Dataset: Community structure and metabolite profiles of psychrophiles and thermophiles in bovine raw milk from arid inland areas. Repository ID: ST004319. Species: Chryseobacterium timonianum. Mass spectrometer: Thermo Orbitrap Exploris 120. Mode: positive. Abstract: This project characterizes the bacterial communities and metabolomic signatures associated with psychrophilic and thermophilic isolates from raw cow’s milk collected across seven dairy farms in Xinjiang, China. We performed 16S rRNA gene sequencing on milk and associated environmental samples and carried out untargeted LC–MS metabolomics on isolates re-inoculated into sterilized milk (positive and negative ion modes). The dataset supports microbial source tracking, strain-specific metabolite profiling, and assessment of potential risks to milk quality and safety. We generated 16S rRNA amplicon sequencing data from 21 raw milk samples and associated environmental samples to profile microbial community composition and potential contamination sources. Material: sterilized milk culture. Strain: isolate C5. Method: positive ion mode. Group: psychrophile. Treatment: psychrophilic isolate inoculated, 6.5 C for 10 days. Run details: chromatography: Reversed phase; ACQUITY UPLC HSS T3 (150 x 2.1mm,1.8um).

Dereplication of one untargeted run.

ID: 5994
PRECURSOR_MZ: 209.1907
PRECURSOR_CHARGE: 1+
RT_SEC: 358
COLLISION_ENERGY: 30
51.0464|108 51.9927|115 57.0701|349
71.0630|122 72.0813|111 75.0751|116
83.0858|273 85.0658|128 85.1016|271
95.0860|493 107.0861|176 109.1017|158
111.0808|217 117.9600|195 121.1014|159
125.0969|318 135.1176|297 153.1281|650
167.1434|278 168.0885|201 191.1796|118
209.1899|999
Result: Assigned ions: 153.1281 C10H17O+, 95.0860 C7H11+, 57.0701 C4H9+. Ion formula C14H25O+; adduct and structure open. Estimated probability 1.00.

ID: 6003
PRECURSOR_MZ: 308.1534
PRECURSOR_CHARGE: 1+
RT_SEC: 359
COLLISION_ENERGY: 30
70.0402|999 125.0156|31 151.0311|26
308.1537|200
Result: [M+H]+ of C16H22ClN3O: Tebuconazole, CC(C)(C)C(O)(CCc1ccc(Cl)cc1)Cn1cncn1. Estimated probability 1.00.
Candidates for C16H22ClN3O [M+H]+, with the chance of each: Tebuconazole, CC(C)(C)C(O)(CCc1ccc(Cl)cc1)Cn1cncn1 100%; something else 0%

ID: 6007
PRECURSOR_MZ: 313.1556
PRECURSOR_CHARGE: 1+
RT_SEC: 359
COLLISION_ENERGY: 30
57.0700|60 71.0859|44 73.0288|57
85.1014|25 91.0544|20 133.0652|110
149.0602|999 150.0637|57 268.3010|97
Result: Main product ions: 149.0602 C9H9O2+, 133.0652 C9H9O+, 57.0700 C4H9+. Likely formula C18H20N2O3 ([M+H]+, ion C18H21N2O3+). Likely class: Benzene and substituted derivatives. Estimated probability 0.95.

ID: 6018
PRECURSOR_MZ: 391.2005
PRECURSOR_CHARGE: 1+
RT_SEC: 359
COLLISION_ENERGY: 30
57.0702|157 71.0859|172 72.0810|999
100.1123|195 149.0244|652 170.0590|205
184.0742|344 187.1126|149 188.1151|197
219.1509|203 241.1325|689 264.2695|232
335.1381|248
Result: Fragments: 335.1381 C18H20N2NaO3+, 241.1325 C13H18N2NaO+, 149.0244 C8H5O3+, 72.0810 C4H10N+. Level 3: C22H28N2O3 | [M+Na]+ | Methoxyfenozide or isomer | COc1cccc(C(=O)NN(C(=O)c2cc(C)cc(C)c2)C(C)(C)C)c1C

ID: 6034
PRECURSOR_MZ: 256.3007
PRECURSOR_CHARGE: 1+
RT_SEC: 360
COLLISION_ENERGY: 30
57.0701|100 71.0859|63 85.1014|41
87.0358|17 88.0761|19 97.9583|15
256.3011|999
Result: Peaks explained: 85.1014 C6H13+, 71.0859 C5H11+, 57.0701 C4H9+. Ion formula C17H38N+; adduct and structure open. Likely class: Organonitrogen compounds. Estimated probability 1.00.

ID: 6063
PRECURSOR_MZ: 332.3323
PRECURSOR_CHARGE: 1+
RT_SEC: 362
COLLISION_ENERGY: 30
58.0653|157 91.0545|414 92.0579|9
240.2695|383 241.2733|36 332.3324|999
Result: Assigned ions: 240.2695 C16H34N+, 91.0545 C7H7+. Ion formula C23H42N+; adduct and structure open. Estimated probability 1.00.

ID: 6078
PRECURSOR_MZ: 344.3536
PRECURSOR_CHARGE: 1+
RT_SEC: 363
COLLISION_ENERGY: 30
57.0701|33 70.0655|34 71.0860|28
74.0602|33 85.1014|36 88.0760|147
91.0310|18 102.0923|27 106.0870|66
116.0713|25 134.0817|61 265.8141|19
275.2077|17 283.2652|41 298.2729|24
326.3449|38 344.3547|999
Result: Assigned ions: 85.1014 C6H13+, 71.0860 C5H11+, 57.0701 C4H9+. Ion formula C21H46NO2+; adduct and structure open. Estimated probability 1.00.

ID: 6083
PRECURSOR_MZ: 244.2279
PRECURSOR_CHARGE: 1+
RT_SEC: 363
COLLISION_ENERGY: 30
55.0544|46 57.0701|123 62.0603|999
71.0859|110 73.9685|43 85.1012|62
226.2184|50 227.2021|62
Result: Neutral formula C14H29NO2 ([M+H]+); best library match N-lauroylethanolamine, SMILES CCCCCCCCCCCC(=O)NCCO. Branching and double-bond position are not determined by this spectrum.

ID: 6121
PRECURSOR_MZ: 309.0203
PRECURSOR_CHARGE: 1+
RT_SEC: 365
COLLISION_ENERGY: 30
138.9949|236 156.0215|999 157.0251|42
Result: Fragments: 156.0215 C7H7ClNO+, 138.9949 C7H4ClO+. Ion C14H11Cl2N2O2+; neutral C14H10Cl2N2O2, RDBE 10; structure open.

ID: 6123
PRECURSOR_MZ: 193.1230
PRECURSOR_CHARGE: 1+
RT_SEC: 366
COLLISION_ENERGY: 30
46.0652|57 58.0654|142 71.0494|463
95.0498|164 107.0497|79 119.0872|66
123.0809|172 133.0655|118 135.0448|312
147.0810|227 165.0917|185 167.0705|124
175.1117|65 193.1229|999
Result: Peaks explained: 147.0810 C10H11O+, 135.0448 C8H7O2+, 71.0494 C4H7O+. Likely formula C12H16O2 ([M+H]+, ion C12H17O2+). Estimated probability 0.99.
Candidates for C12H16O2 [M+H]+, with the chance of each: 1-(4-ethoxyphenyl)-2-methylpropan-1-one, CCOc1ccc(C(=O)C(C)C)cc1 16%; 1-(4-ethoxyphenyl)butan-1-one, CCCC(=O)c1ccc(OCC)cc1 10%; something else 74%

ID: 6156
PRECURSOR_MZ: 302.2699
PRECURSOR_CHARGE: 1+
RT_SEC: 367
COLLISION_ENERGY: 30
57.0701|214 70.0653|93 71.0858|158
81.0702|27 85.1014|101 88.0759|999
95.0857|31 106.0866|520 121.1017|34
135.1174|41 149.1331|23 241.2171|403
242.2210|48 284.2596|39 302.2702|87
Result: Peaks explained: 106.0866 C4H12NO2+, 88.0759 C4H10NO+. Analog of Lauryl diethanolamide (CCCCCCCCCCCC(=O)N(CCO)CCO); mass difference +14.0157, +CH2. (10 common, 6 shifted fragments) Likely C17H35NO3, observed as [M+H]+. Probably one more CH2 (methylated form or homolog); the site is not known.

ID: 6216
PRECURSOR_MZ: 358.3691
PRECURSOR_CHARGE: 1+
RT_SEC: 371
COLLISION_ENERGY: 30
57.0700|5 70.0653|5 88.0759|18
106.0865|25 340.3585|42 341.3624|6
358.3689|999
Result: Fragment formulas: 340.3585 C22H46NO+, 57.0700 C4H9+. Ion formula C22H48NO2+; adduct and structure open. Estimated probability 1.00.

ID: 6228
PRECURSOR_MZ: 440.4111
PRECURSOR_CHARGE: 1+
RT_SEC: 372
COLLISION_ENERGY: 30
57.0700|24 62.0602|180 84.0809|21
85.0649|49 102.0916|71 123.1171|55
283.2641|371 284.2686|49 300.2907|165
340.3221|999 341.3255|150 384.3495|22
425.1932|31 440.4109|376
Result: Assigned ions: 340.3221 C21H42NO2+, 283.2641 C18H35O2+, 62.0602 C2H8NO+. Likely formula C27H53NO3 ([M+H]+, ion C27H54NO3+). Estimated probability 0.97.
Candidates for C27H53NO3 [M+H]+, with the chance of each: CCCCCCCCCCCCCCCC(=O)OCCN1C(C)(C)CC(O)CC1(C)C (in silico) 20%; something else 80%

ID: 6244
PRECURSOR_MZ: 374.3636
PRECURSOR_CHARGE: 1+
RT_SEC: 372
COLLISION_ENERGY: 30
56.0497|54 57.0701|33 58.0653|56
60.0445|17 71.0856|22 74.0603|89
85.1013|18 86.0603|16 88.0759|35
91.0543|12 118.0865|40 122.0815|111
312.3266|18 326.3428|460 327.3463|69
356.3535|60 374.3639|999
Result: Main product ions: 356.3535 C22H46NO2+, 326.3428 C21H44NO+, 122.0815 C4H12NO3+, 74.0603 C3H8NO+, 58.0653 C3H8N+, 56.0497 C3H6N+. Ion formula C22H48NO3+; adduct and structure open. Likely class: Organonitrogen compounds. Estimated probability 0.98.

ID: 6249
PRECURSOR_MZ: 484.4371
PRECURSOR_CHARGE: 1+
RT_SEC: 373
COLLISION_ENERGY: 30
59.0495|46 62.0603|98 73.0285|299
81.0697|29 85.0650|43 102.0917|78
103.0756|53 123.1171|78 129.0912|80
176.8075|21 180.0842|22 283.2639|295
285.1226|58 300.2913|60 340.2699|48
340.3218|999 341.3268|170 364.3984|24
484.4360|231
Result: Assigned ions: 340.3218 C21H42NO2+, 283.2639 C18H35O2+, 73.0285 C3H5O2+, 62.0603 C2H8NO+. Tentative composition C29H58NO4+. Estimated probability 0.88.

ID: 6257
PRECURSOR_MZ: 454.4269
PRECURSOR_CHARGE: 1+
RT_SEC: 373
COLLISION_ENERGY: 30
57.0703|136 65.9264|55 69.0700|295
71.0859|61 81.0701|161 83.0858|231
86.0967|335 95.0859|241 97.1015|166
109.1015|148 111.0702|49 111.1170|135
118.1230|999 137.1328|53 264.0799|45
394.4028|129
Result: Main product ions: 118.1230 C6H16NO+, 86.0967 C5H12N+. Tentative composition C28H56NO3+. Estimated probability 0.86.
Candidates for C28H55NO3 [M+H]+, with the chance of each: 2-(docosanoylamino)-4-methylpentanoic acid, CCCCCCCCCCCCCCCCCCCCCC(=O)NC(CC(C)C)C(=O)O 13%; N-hexacosanoyl-glycine, CCCCCCCCCCCCCCCCCCCCCCCCCC(=O)NCC(=O)O 5%; something else 82%

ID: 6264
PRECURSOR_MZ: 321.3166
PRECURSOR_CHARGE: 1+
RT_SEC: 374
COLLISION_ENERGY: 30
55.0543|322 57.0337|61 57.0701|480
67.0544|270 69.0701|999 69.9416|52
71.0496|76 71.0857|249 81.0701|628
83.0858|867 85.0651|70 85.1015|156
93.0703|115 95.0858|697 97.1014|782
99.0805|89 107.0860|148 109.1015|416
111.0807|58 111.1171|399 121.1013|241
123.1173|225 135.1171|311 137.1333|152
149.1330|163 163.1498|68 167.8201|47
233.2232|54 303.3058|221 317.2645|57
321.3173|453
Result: Main product ions: 97.1014 C7H13+, 95.0858 C7H11+, 83.0858 C6H11+, 81.0701 C6H9+, 69.0701 C5H9+, 57.0701 C4H9+. Ion formula C22H41O+; adduct and structure open. Estimated probability 1.00.

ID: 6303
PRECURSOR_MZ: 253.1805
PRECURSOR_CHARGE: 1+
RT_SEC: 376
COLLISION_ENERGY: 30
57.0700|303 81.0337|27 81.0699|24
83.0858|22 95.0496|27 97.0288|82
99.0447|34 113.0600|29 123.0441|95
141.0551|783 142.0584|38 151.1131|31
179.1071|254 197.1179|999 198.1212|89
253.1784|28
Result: Assigned ions: 197.1179 C11H17O3+, 179.1071 C11H15O2+, 141.0551 C7H9O3+, 123.0441 C7H7O2+, 97.0288 C5H5O2+, 57.0700 C4H9+. Ion formula C15H25O3+; adduct and structure open. Estimated probability 1.00.
